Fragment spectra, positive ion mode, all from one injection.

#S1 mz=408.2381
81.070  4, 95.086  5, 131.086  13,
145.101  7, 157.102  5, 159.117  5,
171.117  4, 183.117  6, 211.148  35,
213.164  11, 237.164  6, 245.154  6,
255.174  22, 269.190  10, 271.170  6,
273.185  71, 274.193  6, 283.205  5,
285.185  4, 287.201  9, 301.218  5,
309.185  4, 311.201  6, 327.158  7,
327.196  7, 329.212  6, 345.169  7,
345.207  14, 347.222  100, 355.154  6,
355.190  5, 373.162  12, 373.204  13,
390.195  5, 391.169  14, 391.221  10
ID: Likely formula C22H30O6 ([M+NH4]+, ion C22H34NO6+). Retention time: 445 s.
Peak formulas, by exact mass: 81.070 C6H9+ | 95.086 C7H11+ | 131.086 C10H11+ | 145.101 C11H13+ | 157.102 C12H13+ | 159.117 C12H15+ | 171.117 C13H15+ | 183.117 C14H15+ | 211.148 C16H19+ (C6H15NO6 lost) | 213.164 C16H21+ (C6H13NO6 lost) | 245.154 C16H21O2+ (C6H13NO4 lost) | 255.174 C18H23O+ (C4H11NO5 lost) | 269.190 C19H25O+ (C3H9NO5 lost) | 271.170 C18H23O2+ (C4H11NO4 lost) | 273.185 C18H25O2+ (C4H9NO4 lost) | 283.205 C20H27O+ (C2H7NO5 lost) | 285.185 C19H25O2+ (C3H9NO4 lost) | 287.201 C19H27O2+ (C3H7NO4 lost) | 309.185 C21H25O2+ (CH9NO4 lost) | 311.201 C21H27O2+ (CH7NO4 lost) | 327.158 C20H23O4+ (C2H11NO2 lost) | 327.196 C21H27O3+ (CH7NO3 lost) | 329.212 C21H29O3+ (CH5NO3 lost) | 345.169 C20H25O5+ (C2H9NO lost) | 345.207 C21H29O4+ (CH5NO2 lost) | 347.222 C21H31O4+ (CH3NO2 lost) | 355.190 C22H27O4+ (2 H2O + NH3 lost)

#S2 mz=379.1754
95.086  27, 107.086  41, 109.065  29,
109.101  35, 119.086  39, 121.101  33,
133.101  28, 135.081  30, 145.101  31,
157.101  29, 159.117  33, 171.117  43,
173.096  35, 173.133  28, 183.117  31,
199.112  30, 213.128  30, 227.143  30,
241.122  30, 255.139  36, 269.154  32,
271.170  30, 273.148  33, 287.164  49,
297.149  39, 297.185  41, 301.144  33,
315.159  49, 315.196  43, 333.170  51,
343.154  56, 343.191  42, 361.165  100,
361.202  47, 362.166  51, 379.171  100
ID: Not annotated. Retention time: 446 s.

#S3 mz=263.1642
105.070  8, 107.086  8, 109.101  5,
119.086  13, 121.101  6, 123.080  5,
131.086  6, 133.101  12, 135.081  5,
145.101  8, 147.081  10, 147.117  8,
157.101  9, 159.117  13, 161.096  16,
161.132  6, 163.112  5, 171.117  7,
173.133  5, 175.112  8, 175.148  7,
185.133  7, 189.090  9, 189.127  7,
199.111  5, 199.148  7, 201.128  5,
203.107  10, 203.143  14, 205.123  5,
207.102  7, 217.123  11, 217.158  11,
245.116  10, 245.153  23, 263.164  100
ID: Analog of parthenolide (C=C1C(=O)OC2C1CCC(C)=CCCC1(C)OC21); mass difference +14.0157, +CH2. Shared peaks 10, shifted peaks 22. Formula C16H22O3, [M+H]+. The formula is firmer than the structure. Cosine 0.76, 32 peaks. Retention time: 459 s.
Peak formulas, by exact mass: 105.070 C8H9+ (C8H14O3 lost) | 107.086 C8H11+ (C8H12O3 lost) | 109.101 C8H13+ (C8H10O3 lost) | 119.086 C9H11+ (C7H12O3 lost) | 121.101 C9H13+ (C7H10O3 lost) | 123.080 C8H11O+ (C8H12O2 lost) | 131.086 C10H11+ (C6H12O3 lost) | 133.101 C10H13+ (C6H10O3 lost) | 135.081 C9H11O+ (C7H12O2 lost) | 145.101 C11H13+ (C5H10O3 lost) | 147.081 C10H11O+ (C6H12O2 lost) | 147.117 C11H15+ (C5H8O3 lost) | 157.101 C12H13+ (C4H10O3 lost) | 159.117 C12H15+ (C4H8O3 lost) | 161.096 C11H13O+ (C5H10O2 lost) | 161.132 C12H17+ (C4H6O3 lost) | 171.117 C13H15+ (C3H8O3 lost) | 173.133 C13H17+ (C3H6O3 lost) | 175.112 C12H15O+ (C4H8O2 lost) | 175.148 C13H19+ (C3H4O3 lost) | 185.133 C14H17+ (C2H6O3 lost) | 189.090 C12H13O2+ (C4H10O lost) | 189.127 C13H17O+ (C3H6O2 lost) | 199.148 C15H19+ (CH2O2 + H2O lost) | 203.107 C13H15O2+ (C3H8O lost) | 203.143 C14H19O+ (C2H4O2 lost) | 205.123 C13H17O2+ (C3H6O lost) | 217.123 C14H17O2+ (C2H6O lost) | 217.158 C15H21O+ (CH2O2 lost) | 245.153 C16H21O2+ (H2O lost) | 263.164 C16H23O3+ precursor

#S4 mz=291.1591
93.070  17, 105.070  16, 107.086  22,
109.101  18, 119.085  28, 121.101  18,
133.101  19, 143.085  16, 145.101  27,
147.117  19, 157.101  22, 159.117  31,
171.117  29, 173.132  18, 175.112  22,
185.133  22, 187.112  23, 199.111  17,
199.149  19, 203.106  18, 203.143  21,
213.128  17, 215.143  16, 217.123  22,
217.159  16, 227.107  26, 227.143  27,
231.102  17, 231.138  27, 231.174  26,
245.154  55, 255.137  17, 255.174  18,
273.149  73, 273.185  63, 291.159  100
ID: The ion is C17H23O4+. Retention time: 460 s.
Peak formulas, by exact mass: 93.070 C7H9+ (C10H14O4 lost) | 105.070 C8H9+ (C9H14O4 lost) | 107.086 C8H11+ (C9H12O4 lost) | 109.101 C8H13+ (C9H10O4 lost) | 119.085 C9H11+ (C8H12O4 lost) | 121.101 C9H13+ (C8H10O4 lost) | 133.101 C10H13+ (C7H10O4 lost) | 143.085 C11H11+ (C6H12O4 lost) | 145.101 C11H13+ (C6H10O4 lost) | 147.117 C11H15+ (C6H8O4 lost) | 157.101 C12H13+ (C5H10O4 lost) | 159.117 C12H15+ (C5H8O4 lost) | 171.117 C13H15+ (C4H8O4 lost) | 173.132 C13H17+ (C4H6O4 lost) | 175.112 C12H15O+ (C5H8O3 lost) | 185.133 C14H17+ (C3H6O4 lost) | 187.112 C13H15O+ (C4H8O3 lost) | 199.111 C14H15O+ (C3H8O3 lost) | 199.149 C15H19+ (C2H4O4 lost) | 203.106 C13H15O2+ (C4H8O2 lost) | 203.143 C14H19O+ (C3H4O3 lost) | 213.128 C15H17O+ (C2H6O3 lost) | 215.143 C15H19O+ (C2H4O3 lost) | 217.123 C14H17O2+ (C3H6O2 lost) | 217.159 C15H21O+ (C2H2O3 lost) | 227.107 C15H15O2+ (C2H8O2 lost) | 227.143 C16H19O+ (CH2O2 + H2O lost) | 231.102 C14H15O3+ (C3H8O lost) | 231.138 C15H19O2+ (C2H4O2 lost) | 245.154 C16H21O2+ (CH2O2 lost) | 255.137 C17H19O2+ (2 H2O lost) | 273.149 C17H21O3+ (H2O lost) | 291.159 C17H23O4+ precursor

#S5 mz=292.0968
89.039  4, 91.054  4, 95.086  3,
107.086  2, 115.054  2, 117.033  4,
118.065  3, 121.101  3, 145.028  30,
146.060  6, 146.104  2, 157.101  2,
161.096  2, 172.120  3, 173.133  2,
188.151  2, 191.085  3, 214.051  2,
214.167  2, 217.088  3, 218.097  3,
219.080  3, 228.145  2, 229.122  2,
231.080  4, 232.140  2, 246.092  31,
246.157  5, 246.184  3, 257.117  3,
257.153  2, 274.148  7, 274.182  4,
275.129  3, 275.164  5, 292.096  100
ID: The ion is C18H14NO3+. Retention time: 466 s.
Peak formulas, by exact mass: 89.039 C7H5+ | 91.054 C7H7+ | 115.054 C9H7+ (C9H7NO3 lost) | 117.033 C8H5O+ (C10H9NO2 lost) | 118.065 C8H8N+ (C10H6O3 lost) | 145.028 C9H5O2+ (C9H9NO lost) | 146.060 C9H8NO+ (C9H6O2 lost) | 191.085 C15H11+ (C3H3NO3 lost) | 214.051 C12H8NO3+ (C6H6 lost) | 218.097 C16H12N+ (C2H2O3 lost) | 219.080 C16H11O+ (C2H3NO2 lost) | 231.080 C17H11O+ (CH3NO2 lost) | 246.092 C17H12NO+ (CH2O2 lost) | 292.096 C18H14NO3+ precursor

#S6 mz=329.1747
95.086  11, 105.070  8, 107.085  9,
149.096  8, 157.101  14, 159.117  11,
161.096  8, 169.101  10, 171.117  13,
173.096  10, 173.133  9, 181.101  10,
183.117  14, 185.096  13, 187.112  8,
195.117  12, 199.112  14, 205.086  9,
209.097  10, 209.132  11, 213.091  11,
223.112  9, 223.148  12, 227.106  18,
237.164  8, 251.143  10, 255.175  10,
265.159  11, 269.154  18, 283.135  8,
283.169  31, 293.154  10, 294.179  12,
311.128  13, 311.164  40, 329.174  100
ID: The ion is C20H25O4+. Retention time: 469 s.
Peak formulas, by exact mass: 95.086 C7H11+ | 105.070 C8H9+ | 107.085 C8H11+ | 149.096 C10H13O+ (C10H12O3 lost) | 157.101 C12H13+ (C8H12O4 lost) | 159.117 C12H15+ (C8H10O4 lost) | 161.096 C11H13O+ (C9H12O3 lost) | 169.101 C13H13+ (C7H12O4 lost) | 171.117 C13H15+ (C7H10O4 lost) | 173.096 C12H13O+ (C8H12O3 lost) | 173.133 C13H17+ (C7H8O4 lost) | 181.101 C14H13+ (C6H12O4 lost) | 183.117 C14H15+ (C6H10O4 lost) | 185.096 C13H13O+ (C7H12O3 lost) | 187.112 C13H15O+ (C7H10O3 lost) | 195.117 C15H15+ (C5H10O4 lost) | 199.112 C14H15O+ (C6H10O3 lost) | 205.086 C12H13O3+ (C8H12O lost) | 209.097 C15H13O+ (C5H12O3 lost) | 209.132 C16H17+ (C4H8O4 lost) | 213.091 C14H13O2+ (C6H12O2 lost) | 223.112 C16H15O+ (C4H10O3 lost) | 223.148 C17H19+ (C3H6O4 lost) | 227.106 C15H15O2+ (C5H10O2 lost) | 237.164 C18H21+ (C2H4O4 lost) | 251.143 C18H19O+ (C2H6O3 lost) | 255.175 C18H23O+ (C2H2O3 lost) | 265.159 C19H21O+ (CH2O2 + H2O lost) | 269.154 C18H21O2+ (C2H4O2 lost) | 283.169 C19H23O2+ (CH2O2 lost) | 293.154 C20H21O2+ (2 H2O lost) | 311.164 C20H23O3+ (H2O lost) | 329.174 C20H25O4+ precursor

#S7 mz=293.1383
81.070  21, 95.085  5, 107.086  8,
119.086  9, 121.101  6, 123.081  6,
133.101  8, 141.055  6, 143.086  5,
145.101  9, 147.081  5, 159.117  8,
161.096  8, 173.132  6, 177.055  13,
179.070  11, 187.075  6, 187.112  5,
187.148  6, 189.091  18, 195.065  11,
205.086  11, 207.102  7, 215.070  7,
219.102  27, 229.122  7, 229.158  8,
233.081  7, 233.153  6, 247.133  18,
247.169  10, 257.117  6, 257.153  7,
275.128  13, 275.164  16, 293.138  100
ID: The ion is C16H21O5+. Retention time: 471 s.
Peak formulas, by exact mass: 81.070 C6H9+ | 95.085 C7H11+ (C9H10O5 lost) | 107.086 C8H11+ (C8H10O5 lost) | 119.086 C9H11+ (C7H10O5 lost) | 121.101 C9H13+ (C7H8O5 lost) | 123.081 C8H11O+ (C8H10O4 lost) | 133.101 C10H13+ (C6H8O5 lost) | 141.055 C7H9O3+ (C9H12O2 lost) | 143.086 C11H11+ (C5H10O5 lost) | 145.101 C11H13+ (C5H8O5 lost) | 147.081 C10H11O+ (C6H10O4 lost) | 159.117 C12H15+ (C4H6O5 lost) | 161.096 C11H13O+ (C5H8O4 lost) | 173.132 C13H17+ (C3H4O5 lost) | 177.055 C10H9O3+ (C6H12O2 lost) | 179.070 C10H11O3+ (C6H10O2 lost) | 187.075 C12H11O2+ (C4H10O3 lost) | 187.112 C13H15O+ (C3H6O4 lost) | 187.148 C14H19+ (C2H2O5 lost) | 189.091 C12H13O2+ (C4H8O3 lost) | 195.065 C10H11O4+ (C6H10O lost) | 205.086 C12H13O3+ (C4H8O2 lost) | 207.102 C12H15O3+ (C4H6O2 lost) | 215.070 C13H11O3+ (C3H10O2 lost) | 219.102 C13H15O3+ (C3H6O2 lost) | 229.122 C15H17O2+ (CH2O2 + H2O lost) | 233.081 C13H13O4+ (C3H8O lost) | 247.133 C15H19O3+ (CH2O2 lost) | 257.117 C16H17O3+ (2 H2O lost) | 275.128 C16H19O4+ (H2O lost) | 293.138 C16H21O5+ precursor

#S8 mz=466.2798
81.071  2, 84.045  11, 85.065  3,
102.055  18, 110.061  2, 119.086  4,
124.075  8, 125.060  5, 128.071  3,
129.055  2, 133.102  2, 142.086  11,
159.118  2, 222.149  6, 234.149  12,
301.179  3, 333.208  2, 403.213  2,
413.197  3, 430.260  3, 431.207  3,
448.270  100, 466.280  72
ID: The ion is C25H40NO7+. Retention time: 472 s.
Peak formulas, by exact mass: 84.045 C4H6NO+ | 102.055 C4H8NO2+ | 124.075 C7H10NO+ | 125.060 C7H9O2+ | 142.086 C7H12NO2+ | 222.149 C13H20NO2+ | 234.149 C14H20NO2+ | 448.270 C25H38NO6+ (H2O lost) | 466.280 C25H40NO7+ precursor

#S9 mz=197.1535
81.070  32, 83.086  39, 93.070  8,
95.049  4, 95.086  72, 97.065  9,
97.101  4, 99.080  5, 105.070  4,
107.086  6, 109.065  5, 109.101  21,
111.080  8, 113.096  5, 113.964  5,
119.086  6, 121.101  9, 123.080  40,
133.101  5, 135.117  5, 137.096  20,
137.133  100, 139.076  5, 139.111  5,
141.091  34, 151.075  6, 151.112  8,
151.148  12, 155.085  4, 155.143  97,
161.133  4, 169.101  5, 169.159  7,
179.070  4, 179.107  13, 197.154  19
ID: The ion is C12H21O2+. Retention time: 473 s.
Peak formulas, by exact mass: 81.070 C6H9+ (C6H12O2 lost) | 83.086 C6H11+ (C6H10O2 lost) | 93.070 C7H9+ (C5H12O2 lost) | 95.086 C7H11+ (C5H10O2 lost) | 97.065 C6H9O+ (C6H12O lost) | 97.101 C7H13+ (C5H8O2 lost) | 99.080 C6H11O+ (C6H10O lost) | 107.086 C8H11+ (C4H10O2 lost) | 109.065 C7H9O+ (C5H12O lost) | 109.101 C8H13+ (C4H8O2 lost) | 111.080 C7H11O+ (C5H10O lost) | 113.096 C7H13O+ (C5H8O lost) | 119.086 C9H11+ (C3H10O2 lost) | 121.101 C9H13+ (C3H8O2 lost) | 123.080 C8H11O+ (C4H10O lost) | 133.101 C10H13+ (C2H8O2 lost) | 135.117 C10H15+ (C2H6O2 lost) | 137.096 C9H13O+ (C3H8O lost) | 137.133 C10H17+ (C2H4O2 lost) | 139.076 C8H11O2+ (C4H10 lost) | 139.111 C9H15O+ (C3H6O lost) | 141.091 C8H13O2+ (C4H8 lost) | 151.112 C10H15O+ (C2H6O lost) | 151.148 C11H19+ (CH2O2 lost) | 155.143 C10H19O+ (C2H2O lost) | 169.159 C11H21O+ (CO lost) | 197.154 C12H21O2+ precursor

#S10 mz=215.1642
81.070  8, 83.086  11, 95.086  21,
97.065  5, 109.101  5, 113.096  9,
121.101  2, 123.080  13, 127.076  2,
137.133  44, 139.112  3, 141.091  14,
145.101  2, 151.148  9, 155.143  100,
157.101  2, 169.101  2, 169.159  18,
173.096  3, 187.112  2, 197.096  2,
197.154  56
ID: Likely formula C12H22O3 ([M+H]+, ion C12H23O3+). Retention time: 473 s.
Peak formulas, by exact mass: 81.070 C6H9+ (C6H14O3 lost) | 83.086 C6H11+ (C6H12O3 lost) | 95.086 C7H11+ (C5H12O3 lost) | 97.065 C6H9O+ (C6H14O2 lost) | 109.101 C8H13+ (C4H10O3 lost) | 113.096 C7H13O+ (C5H10O2 lost) | 137.133 C10H17+ (C2H6O3 lost) | 141.091 C8H13O2+ (C4H10O lost) | 151.148 C11H19+ (CH2O2 + H2O lost) | 155.143 C10H19O+ (C2H4O2 lost) | 169.159 C11H21O+ (CH2O2 lost) | 197.154 C12H21O2+ (H2O lost)

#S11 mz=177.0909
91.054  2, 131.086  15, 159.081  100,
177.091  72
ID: The ion is C11H13O2+. Retention time: 476 s.
Peak formulas, by exact mass: 131.086 C10H11+ (CH2O2 lost) | 159.081 C11H11O+ (H2O lost) | 177.091 C11H13O2+ precursor

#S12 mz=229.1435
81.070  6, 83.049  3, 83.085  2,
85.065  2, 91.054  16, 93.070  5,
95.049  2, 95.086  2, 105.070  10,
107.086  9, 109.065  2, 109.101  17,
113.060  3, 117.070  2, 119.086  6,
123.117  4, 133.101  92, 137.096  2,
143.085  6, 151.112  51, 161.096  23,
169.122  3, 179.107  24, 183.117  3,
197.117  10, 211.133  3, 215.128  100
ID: Likely formula C12H20O4 ([M+H]+, ion C12H21O4+). Retention time: 479 s.
Peak formulas, by exact mass: 81.070 C6H9+ (C6H12O4 lost) | 91.054 C7H7+ (C5H14O4 lost) | 93.070 C7H9+ (C5H12O4 lost) | 105.070 C8H9+ (C4H12O4 lost) | 107.086 C8H11+ (C4H10O4 lost) | 109.101 C8H13+ (C4H8O4 lost) | 119.086 C9H11+ (C3H10O4 lost) | 123.117 C9H15+ (C3H6O4 lost) | 133.101 C10H13+ (C2H8O4 lost) | 143.085 C11H11+ (CH10O4 lost) | 151.112 C10H15O+ (C2H6O3 lost) | 161.096 C11H13O+ (CH8O3 lost) | 179.107 C11H15O2+ (CH6O2 lost) | 197.117 C11H17O3+ (CH4O lost) | 215.128 C11H19O4+ (CH2 lost)

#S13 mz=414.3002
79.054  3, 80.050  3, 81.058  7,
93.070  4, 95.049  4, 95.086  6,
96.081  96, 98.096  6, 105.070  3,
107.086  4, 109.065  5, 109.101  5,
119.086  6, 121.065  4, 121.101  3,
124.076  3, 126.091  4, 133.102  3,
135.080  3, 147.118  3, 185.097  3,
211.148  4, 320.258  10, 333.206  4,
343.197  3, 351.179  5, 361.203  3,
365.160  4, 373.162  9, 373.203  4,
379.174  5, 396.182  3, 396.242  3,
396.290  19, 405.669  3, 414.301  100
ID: The ion is C26H40NO3+. Retention time: 486 s.
Peak formulas, by exact mass: 93.070 C7H9+ | 95.049 C6H7O+ | 95.086 C7H11+ | 96.081 C6H10N+ | 98.096 C6H12N+ | 107.086 C8H11+ | 109.065 C7H9O+ | 109.101 C8H13+ | 119.086 C9H11+ | 121.065 C8H9O+ | 126.091 C7H12NO+ | 211.148 C16H19+ | 320.258 C20H34NO2+ (C6H6O lost) | 396.290 C26H38NO2+ (H2O lost) | 414.301 C26H40NO3+ precursor

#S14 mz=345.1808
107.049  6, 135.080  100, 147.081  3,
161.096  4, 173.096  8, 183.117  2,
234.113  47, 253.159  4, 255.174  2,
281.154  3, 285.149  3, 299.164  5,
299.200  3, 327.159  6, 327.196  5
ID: The ion is C19H25N2O4+. Retention time: 490 s.
Peak formulas, by exact mass: 107.049 C7H7O+ | 135.080 C9H11O+ | 173.096 C12H13O+ (C7H12N2O3 lost) | 234.113 C13H16NO3+ (C6H9NO lost)

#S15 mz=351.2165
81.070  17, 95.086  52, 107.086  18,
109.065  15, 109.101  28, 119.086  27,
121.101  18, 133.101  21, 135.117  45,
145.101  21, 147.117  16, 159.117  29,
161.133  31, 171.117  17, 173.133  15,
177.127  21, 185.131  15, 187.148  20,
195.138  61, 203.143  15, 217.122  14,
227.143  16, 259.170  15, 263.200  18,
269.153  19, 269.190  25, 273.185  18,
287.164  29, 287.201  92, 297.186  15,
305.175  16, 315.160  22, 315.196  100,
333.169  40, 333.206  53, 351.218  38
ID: The ion is C20H31O5+. Retention time: 492 s.
Peak formulas, by exact mass: 81.070 C6H9+ | 95.086 C7H11+ | 107.086 C8H11+ | 109.065 C7H9O+ | 109.101 C8H13+ | 119.086 C9H11+ | 121.101 C9H13+ | 133.101 C10H13+ | 135.117 C10H15+ | 145.101 C11H13+ | 147.117 C11H15+ | 159.117 C12H15+ (C8H16O5 lost) | 161.133 C12H17+ (C8H14O5 lost) | 171.117 C13H15+ (C7H16O5 lost) | 173.133 C13H17+ (C7H14O5 lost) | 177.127 C12H17O+ (C8H14O4 lost) | 187.148 C14H19+ (C6H12O5 lost) | 195.138 C12H19O2+ (C8H12O3 lost) | 203.143 C14H19O+ (C6H12O4 lost) | 217.122 C14H17O2+ (C6H14O3 lost) | 259.170 C17H23O2+ (C3H8O3 lost) | 263.200 C17H27O2+ (C3H4O3 lost) | 269.153 C18H21O2+ (C2H10O3 lost) | 269.190 C19H25O+ (CH6O4 lost) | 273.185 C18H25O2+ (C2H6O3 lost) | 287.164 C18H23O3+ (C2H8O2 lost) | 287.201 C19H27O2+ (CH2O2 + H2O lost) | 297.186 C20H25O2+ (3 H2O lost) | 305.175 C18H25O4+ (C2H6O lost) | 315.196 C20H27O3+ (2 H2O lost) | 333.206 C20H29O4+ (H2O lost) | 351.218 C20H31O5+ precursor

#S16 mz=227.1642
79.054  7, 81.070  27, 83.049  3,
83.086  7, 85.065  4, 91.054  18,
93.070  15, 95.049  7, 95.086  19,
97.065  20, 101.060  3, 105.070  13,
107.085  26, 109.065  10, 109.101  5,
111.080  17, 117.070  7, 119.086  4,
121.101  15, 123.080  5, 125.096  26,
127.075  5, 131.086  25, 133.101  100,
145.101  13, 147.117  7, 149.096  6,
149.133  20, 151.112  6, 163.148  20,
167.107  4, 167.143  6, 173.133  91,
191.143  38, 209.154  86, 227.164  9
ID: The ion is C13H23O3+. Retention time: 492 s.
Peak formulas, by exact mass: 79.054 C6H7+ (C7H16O3 lost) | 81.070 C6H9+ (C7H14O3 lost) | 83.086 C6H11+ (C7H12O3 lost) | 85.065 C5H9O+ (C8H14O2 lost) | 91.054 C7H7+ (C6H16O3 lost) | 93.070 C7H9+ (C6H14O3 lost) | 95.049 C6H7O+ (C7H16O2 lost) | 95.086 C7H11+ (C6H12O3 lost) | 97.065 C6H9O+ (C7H14O2 lost) | 105.070 C8H9+ (C5H14O3 lost) | 107.085 C8H11+ (C5H12O3 lost) | 109.065 C7H9O+ (C6H14O2 lost) | 109.101 C8H13+ (C5H10O3 lost) | 111.080 C7H11O+ (C6H12O2 lost) | 117.070 C9H9+ (C4H14O3 lost) | 121.101 C9H13+ (C4H10O3 lost) | 123.080 C8H11O+ (C5H12O2 lost) | 125.096 C8H13O+ (C5H10O2 lost) | 127.075 C7H11O2+ (C6H12O lost) | 131.086 C10H11+ (C3H12O3 lost) | 133.101 C10H13+ (C3H10O3 lost) | 145.101 C11H13+ (C2H10O3 lost) | 147.117 C11H15+ (C2H8O3 lost) | 149.096 C10H13O+ (C3H10O2 lost) | 149.133 C11H17+ (C2H6O3 lost) | 151.112 C10H15O+ (C3H8O2 lost) | 163.148 C12H19+ (CH2O2 + H2O lost) | 167.143 C11H19O+ (C2H4O2 lost) | 173.133 C13H17+ (3 H2O lost) | 191.143 C13H19O+ (2 H2O lost) | 209.154 C13H21O2+ (H2O lost) | 227.164 C13H23O3+ precursor

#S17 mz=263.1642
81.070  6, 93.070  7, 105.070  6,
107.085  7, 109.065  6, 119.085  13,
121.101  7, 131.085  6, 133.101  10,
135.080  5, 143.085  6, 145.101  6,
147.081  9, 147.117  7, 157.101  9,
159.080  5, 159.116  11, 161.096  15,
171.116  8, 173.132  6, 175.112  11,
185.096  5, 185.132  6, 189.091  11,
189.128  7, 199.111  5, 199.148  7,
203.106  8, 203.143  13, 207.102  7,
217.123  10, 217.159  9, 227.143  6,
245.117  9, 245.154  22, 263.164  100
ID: The ion is C16H23O3+. Retention time: 494 s.
Peak formulas, by exact mass: 81.070 C6H9+ (C10H14O3 lost) | 93.070 C7H9+ (C9H14O3 lost) | 105.070 C8H9+ (C8H14O3 lost) | 107.085 C8H11+ (C8H12O3 lost) | 109.065 C7H9O+ (C9H14O2 lost) | 119.085 C9H11+ (C7H12O3 lost) | 121.101 C9H13+ (C7H10O3 lost) | 131.085 C10H11+ (C6H12O3 lost) | 133.101 C10H13+ (C6H10O3 lost) | 135.080 C9H11O+ (C7H12O2 lost) | 143.085 C11H11+ (C5H12O3 lost) | 145.101 C11H13+ (C5H10O3 lost) | 147.081 C10H11O+ (C6H12O2 lost) | 147.117 C11H15+ (C5H8O3 lost) | 157.101 C12H13+ (C4H10O3 lost) | 159.080 C11H11O+ (C5H12O2 lost) | 159.116 C12H15+ (C4H8O3 lost) | 161.096 C11H13O+ (C5H10O2 lost) | 171.116 C13H15+ (C3H8O3 lost) | 173.132 C13H17+ (C3H6O3 lost) | 175.112 C12H15O+ (C4H8O2 lost) | 185.096 C13H13O+ (C3H10O2 lost) | 185.132 C14H17+ (C2H6O3 lost) | 189.091 C12H13O2+ (C4H10O lost) | 189.128 C13H17O+ (C3H6O2 lost) | 199.111 C14H15O+ (C2H8O2 lost) | 199.148 C15H19+ (CH2O2 + H2O lost) | 203.106 C13H15O2+ (C3H8O lost) | 203.143 C14H19O+ (C2H4O2 lost) | 207.102 C12H15O3+ (C4H8 lost) | 217.123 C14H17O2+ (C2H6O lost) | 217.159 C15H21O+ (CH2O2 lost) | 227.143 C16H19O+ (2 H2O lost) | 245.154 C16H21O2+ (H2O lost) | 263.164 C16H23O3+ precursor

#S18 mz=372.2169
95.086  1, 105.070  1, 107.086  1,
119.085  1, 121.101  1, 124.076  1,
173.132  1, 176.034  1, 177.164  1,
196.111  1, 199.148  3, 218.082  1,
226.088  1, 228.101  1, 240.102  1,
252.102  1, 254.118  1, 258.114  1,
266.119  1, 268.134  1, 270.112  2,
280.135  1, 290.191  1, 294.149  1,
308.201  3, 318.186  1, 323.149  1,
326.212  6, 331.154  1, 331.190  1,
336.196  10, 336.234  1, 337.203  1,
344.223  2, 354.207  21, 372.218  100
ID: The ion is C22H30NO4+. Retention time: 495 s.
Peak formulas, by exact mass: 95.086 C7H11+ | 107.086 C8H11+ | 121.101 C9H13+ | 176.034 C9H6NO3+ (C13H24O lost) | 177.164 C13H21+ (C9H9NO4 lost) | 199.148 C15H19+ (C7H11NO4 lost) | 218.082 C12H12NO3+ (C10H18O lost) | 240.102 C15H14NO2+ (C7H16O2 lost) | 254.118 C16H16NO2+ (C6H14O2 lost) | 268.134 C17H18NO2+ (C5H12O2 lost) | 270.112 C16H16NO3+ (C6H14O lost) | 290.191 C21H24N+ (CH6O4 lost) | 308.201 C21H26NO+ (CH2O2 + H2O lost) | 318.186 C22H24NO+ (3 H2O lost) | 326.212 C21H28NO2+ (CH2O2 lost) | 336.196 C22H26NO2+ (2 H2O lost) | 344.223 C21H30NO3+ (CO lost) | 354.207 C22H28NO3+ (H2O lost) | 372.218 C22H30NO4+ precursor

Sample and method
Source given for the study: environmental samples
Acquired on: Q Exactive
Preparation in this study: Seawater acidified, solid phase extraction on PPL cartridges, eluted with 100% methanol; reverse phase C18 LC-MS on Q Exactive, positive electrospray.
Latitude and longitude as deposited: 18.50 N, 108.50 W
Material: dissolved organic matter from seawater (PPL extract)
Extract: solid phase extraction (PPL), methanol
Setting: AMZ
Method: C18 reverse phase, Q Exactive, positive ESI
Data set: Lab ETNP 2017 and 2018
Repository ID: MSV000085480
